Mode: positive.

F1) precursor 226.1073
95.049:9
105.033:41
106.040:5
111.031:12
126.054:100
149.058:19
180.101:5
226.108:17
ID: C11H16NO4+; most likely C11H15NO4 as [M+H]+. No structure assigned. (p = 0.87). Retention time: 87 s.
Peak formulas, by exact mass: m/z 226.108 precursor; m/z 180.101 C10H14NO2+ (loss of CH2O2); m/z 149.058 C9H9O2+ (loss of C2H7NO2); m/z 126.054 C6H8NO2+; m/z 105.033 C7H5O+; m/z 95.049 C6H7O+

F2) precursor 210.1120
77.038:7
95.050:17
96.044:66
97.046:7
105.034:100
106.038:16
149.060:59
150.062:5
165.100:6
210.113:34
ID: Ion formula C11H16NO3+; adduct and structure open. (p = 0.96). Retention time: 92 s.
Peak formulas, by exact mass: m/z 210.113 precursor; m/z 149.060 C9H9O2+ (loss of C2H7NO); m/z 105.034 C7H5O+; m/z 96.044 C5H6NO+; m/z 95.050 C6H7O+; m/z 77.038 C6H5+
Candidates for C11H15NO3 [M+H]+, with the chance of each: N,N-bis(2-hydroxyethyl)benzamide, O=C(c1ccccc1)N(CCO)CCO, p=0.22; not listed, p=0.78

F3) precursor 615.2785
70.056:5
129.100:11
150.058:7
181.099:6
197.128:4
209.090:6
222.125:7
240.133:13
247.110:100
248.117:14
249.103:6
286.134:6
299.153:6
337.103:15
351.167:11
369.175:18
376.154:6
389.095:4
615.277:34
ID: C26H43N6O9S+; most likely C26H42N6O9S as [M+H]+. No structure assigned. Class: Polypeptides. (p = 0.91). Retention time: 98 s.
Peak formulas, by exact mass: m/z 615.277 precursor; m/z 369.175 C16H25N4O6+; m/z 240.133 C11H18N3O3+; m/z 209.090 C10H13N2O3+; m/z 197.128 C10H17N2O2+; m/z 150.058 C5H12NO2S+
Candidates for C26H42N6O9S [M+H]+, with the chance of each: CSCCC(NC(=O)C1CCCN1C(=O)C(CCC(=O)O)NC(=O)C(CCCCN)NC(=O)C1CCC(=O)N1)C(=O)O (in silico), p=0.23; not listed, p=0.77

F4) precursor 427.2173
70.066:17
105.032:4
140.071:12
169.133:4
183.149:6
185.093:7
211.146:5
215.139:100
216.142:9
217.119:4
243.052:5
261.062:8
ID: C19H31N4O7+; most likely C19H30N4O7 as [M+H]+. No structure assigned. (p = 0.95). Retention time: 143 s.
Peak formulas, by exact mass: m/z 217.119 C9H17N2O4+; m/z 215.139 C10H19N2O3+; m/z 211.146 C16H19+; m/z 185.093 C8H13N2O3+; m/z 183.149 C10H19N2O+; m/z 169.133 C9H17N2O+; m/z 140.071 C7H10NO2+; m/z 105.032 C7H5O+; m/z 70.066 C4H8N+

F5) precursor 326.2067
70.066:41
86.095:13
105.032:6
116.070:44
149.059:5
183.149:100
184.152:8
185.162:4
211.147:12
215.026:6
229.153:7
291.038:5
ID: C16H28N3O4+; most likely C16H27N3O4 as [M+H]+. No structure assigned. (p = 0.97). Retention time: 144 s.
Peak formulas, by exact mass: m/z 229.153 C11H21N2O3+ (loss of C5H7NO); m/z 183.149 C10H19N2O+; m/z 149.059 C9H9O2+; m/z 116.070 C5H10NO2+; m/z 86.095 C5H12N+; m/z 70.066 C4H8N+
Candidates for C16H27N3O4 [M+H]+, with the chance of each: Pro-Leu-Pro, CC(C)CC(NC(=O)C1CCCN1)C(=O)N1CCCC1C(=O)O, p=0.21; Pro-Ile-Pro, CCC(C)C(NC(=O)C1CCCN1)C(=O)N1CCCC1C(=O)O, p=0.18; not listed, p=0.61

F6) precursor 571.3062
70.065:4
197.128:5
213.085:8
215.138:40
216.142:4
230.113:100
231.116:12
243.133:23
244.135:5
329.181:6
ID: C25H43N6O9+; most likely C25H42N6O9 as [M+H]+. No structure assigned. Class: Polypeptides. (p = 0.99). Retention time: 152 s.
Peak formulas, by exact mass: m/z 230.113 C9H16N3O4+; m/z 215.138 C10H19N2O3+; m/z 213.085 C9H13N2O4+; m/z 197.128 C10H17N2O2+; m/z 70.065 C4H8N+
Candidates for C25H42N6O9 [M+H]+, with the chance of each: CCC(C)C(NC(=O)C(N)CCC(=O)O)C(=O)NC(C(=O)N1CCCC1C(=O)NC(CC(N)=O)C(=O)O)C(C)C, p=0.49; not listed, p=0.51

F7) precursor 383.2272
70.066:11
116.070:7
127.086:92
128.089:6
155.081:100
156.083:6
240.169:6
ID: C18H31N4O5+; most likely C18H30N4O5 as [M+H]+. No structure assigned. (p = 1.00). Retention time: 165 s.
Peak formulas, by exact mass: m/z 240.169 C12H22N3O2+; m/z 155.081 C7H11N2O2+; m/z 127.086 C6H11N2O+; m/z 116.070 C5H10NO2+; m/z 70.066 C4H8N+
Candidates for C18H30N4O5 [M+H]+, with the chance of each: CCC(C)C(NC(=O)C1CCCN1C(=O)CN)C(=O)N1CCCC1C(=O)O, p=0.18; CC(C)CC(NC(=O)C1CCCN1C(=O)CN)C(=O)N1CCCC1C(=O)O (in silico), p=0.08; not listed, p=0.74

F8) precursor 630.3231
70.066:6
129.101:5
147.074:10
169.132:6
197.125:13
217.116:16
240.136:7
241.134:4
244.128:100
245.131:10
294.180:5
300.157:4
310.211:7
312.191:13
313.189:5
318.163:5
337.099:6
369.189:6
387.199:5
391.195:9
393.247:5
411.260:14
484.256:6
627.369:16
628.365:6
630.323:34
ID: C30H44N7O8+; most likely C30H43N7O8 as [M+H]+. No structure assigned. (p = 0.91). Retention time: 166 s.
Peak formulas, by exact mass: m/z 630.323 precursor; m/z 310.211 C16H28N3O3+; m/z 294.180 C15H24N3O3+; m/z 241.134 C15H17N2O+; m/z 197.125 C5H17N4O4+; m/z 169.132 C9H17N2O+; m/z 129.101 C6H13N2O+; m/z 70.066 C4H8N+
Candidates for C30H43N7O8 [M+H]+, with the chance of each: NCCCCC(NC(=O)C1CCC(=O)N1)C(=O)NC(Cc1ccccc1)C(=O)N1CCCC1C(=O)NC(CCC(N)=O)C(=O)O (in silico), p=0.21; not listed, p=0.79

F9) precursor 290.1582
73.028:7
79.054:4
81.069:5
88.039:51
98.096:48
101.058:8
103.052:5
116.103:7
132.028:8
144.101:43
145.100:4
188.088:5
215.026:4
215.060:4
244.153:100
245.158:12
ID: C13H24NO6+; most likely C13H23NO6 as [M+H]+. No structure assigned. (p = 0.94). Retention time: 172 s.
Peak formulas, by exact mass: m/z 244.153 C12H22NO4+ (loss of CH2O2); m/z 145.100 C11H13+; m/z 144.101 C7H14NO2+; m/z 132.028 C4H6NO4+; m/z 101.058 C5H9O2+; m/z 98.096 C6H12N+; m/z 88.039 C3H6NO2+; m/z 81.069 C6H9+; m/z 79.054 C6H7+; m/z 73.028 C3H5O2+

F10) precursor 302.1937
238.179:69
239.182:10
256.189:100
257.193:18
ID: C15H28NO5+; most likely C15H27NO5 as [M+H]+. No structure assigned. (p = 0.94). Retention time: 183 s.
Peak formulas, by exact mass: m/z 256.189 C14H26NO3+ (loss of CH2O2); m/z 238.179 C14H24NO2+ (loss of CH2O2 + H2O)

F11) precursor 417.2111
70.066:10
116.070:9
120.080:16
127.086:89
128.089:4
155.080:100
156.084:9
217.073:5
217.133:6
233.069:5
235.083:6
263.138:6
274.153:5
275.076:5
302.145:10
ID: C21H29N4O5+; most likely C21H28N4O5 as [M+H]+. No structure assigned. (p = 0.97). Retention time: 184 s.
Peak formulas, by exact mass: m/z 275.076 C12H11N4O4+; m/z 274.153 C15H20N3O2+; m/z 263.138 C14H19N2O3+; m/z 217.133 C13H17N2O+; m/z 155.080 C7H11N2O2+; m/z 127.086 C6H11N2O+; m/z 120.080 C8H10N+; m/z 116.070 C5H10NO2+; m/z 70.066 C4H8N+
Candidates for C21H28N4O5 [M+H]+, with the chance of each: NCC(=O)N1CCCC1C(=O)NC(Cc1ccccc1)C(=O)N1CCCC1C(=O)O (in silico), p=0.21; not listed, p=0.79

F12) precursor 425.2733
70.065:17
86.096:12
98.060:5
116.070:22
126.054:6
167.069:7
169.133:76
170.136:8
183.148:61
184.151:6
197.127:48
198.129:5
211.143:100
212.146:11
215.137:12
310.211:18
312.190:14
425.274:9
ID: C21H37N4O5+; most likely C21H36N4O5 as [M+H]+. No structure assigned. (p = 1.00). Retention time: 190 s.
Peak formulas, by exact mass: m/z 425.274 precursor; m/z 312.190 C15H26N3O4+; m/z 310.211 C16H28N3O3+; m/z 215.137 C10H19N2O3+; m/z 211.143 C11H19N2O2+; m/z 197.127 C10H17N2O2+; m/z 183.148 C10H19N2O+; m/z 169.133 C9H17N2O+; m/z 167.069 C9H11O3+; m/z 126.054 C6H8NO2+; m/z 116.070 C5H10NO2+; m/z 98.060 C5H8NO+; m/z 86.096 C5H12N+; m/z 70.065 C4H8N+
Candidates for C21H36N4O5 [M+H]+, with the chance of each: CC(C)CC(N)C(=O)N1CCCC1C(=O)NC(C(=O)N1CCCC1C(=O)O)C(C)C (in silico), p=0.14; CCC(C)C(N)C(=O)N1CCCC1C(=O)NC(C(=O)N1CCCC1C(=O)O)C(C)C (in silico), p=0.04; not listed, p=0.82

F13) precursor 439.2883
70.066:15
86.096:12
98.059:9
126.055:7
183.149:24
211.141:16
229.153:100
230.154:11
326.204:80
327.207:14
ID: C22H39N4O5+; most likely C22H38N4O5 as [M+H]+. No structure assigned. (p = 0.99). Retention time: 200 s.
Peak formulas, by exact mass: m/z 326.204 C16H28N3O4+; m/z 229.153 C11H21N2O3+; m/z 211.141 C6H19N4O4+; m/z 183.149 C10H19N2O+; m/z 126.055 C6H8NO2+; m/z 98.059 C5H8NO+; m/z 86.096 C5H12N+; m/z 70.066 C4H8N+
Candidates for C22H38N4O5 [M+H]+, with the chance of each: CC(C)CC(N)C(=O)N1CCCC1C(=O)N1CCCC1C(=O)NC(CC(C)C)C(=O)O, p=0.13; CCC(C)C(N)C(=O)N1CCCC1C(=O)N1CCCC1C(=O)NC(CC(C)C)C(=O)O (in silico), p=0.06; CCC(C)C(N)C(=O)N1CCCC1C(=O)N1CCCC1C(=O)NC(C(=O)O)C(C)CC (in silico), p=0.05; CCC(C)C(NC(=O)C1CCCN1C(=O)C1CCCN1C(=O)C(N)CC(C)C)C(=O)O (in silico), p=0.04; not listed, p=0.72

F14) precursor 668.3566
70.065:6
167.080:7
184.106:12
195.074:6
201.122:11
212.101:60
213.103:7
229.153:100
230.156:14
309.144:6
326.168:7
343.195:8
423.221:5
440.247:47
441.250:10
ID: C30H50N7O10+; most likely C30H49N7O10 as [M+H]+. No structure assigned. (p = 1.00). Retention time: 201 s.
Peak formulas, by exact mass: m/z 201.122 C9H17N2O3+; m/z 70.065 C4H8N+

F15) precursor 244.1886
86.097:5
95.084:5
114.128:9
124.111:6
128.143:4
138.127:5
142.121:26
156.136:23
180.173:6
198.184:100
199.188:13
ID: C13H26NO3+; most likely C13H25NO3 as [M+H]+. No structure assigned. (p = 0.99). Retention time: 216 s.
Peak formulas, by exact mass: m/z 198.184 C12H24NO+ (loss of CH2O2); m/z 180.173 C12H22N+ (loss of CH2O2 + H2O); m/z 156.136 C9H18NO+ (loss of C4H8O2); m/z 142.121 C8H16NO+; m/z 138.127 C9H16N+; m/z 128.143 C8H18N+; m/z 124.111 C8H14N+; m/z 114.128 C7H16N+; m/z 95.084 C7H11+; m/z 86.097 C5H12N+

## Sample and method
Organism: Homo sapiens
Mass spectrometer: maXis
Preparation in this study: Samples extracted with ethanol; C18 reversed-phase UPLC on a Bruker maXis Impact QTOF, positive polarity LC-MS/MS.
Material: oral cavity swab
Clinical group: healthy late preterm infant
Method: C18 RP-UPLC maXis Impact positive mode
Keywords: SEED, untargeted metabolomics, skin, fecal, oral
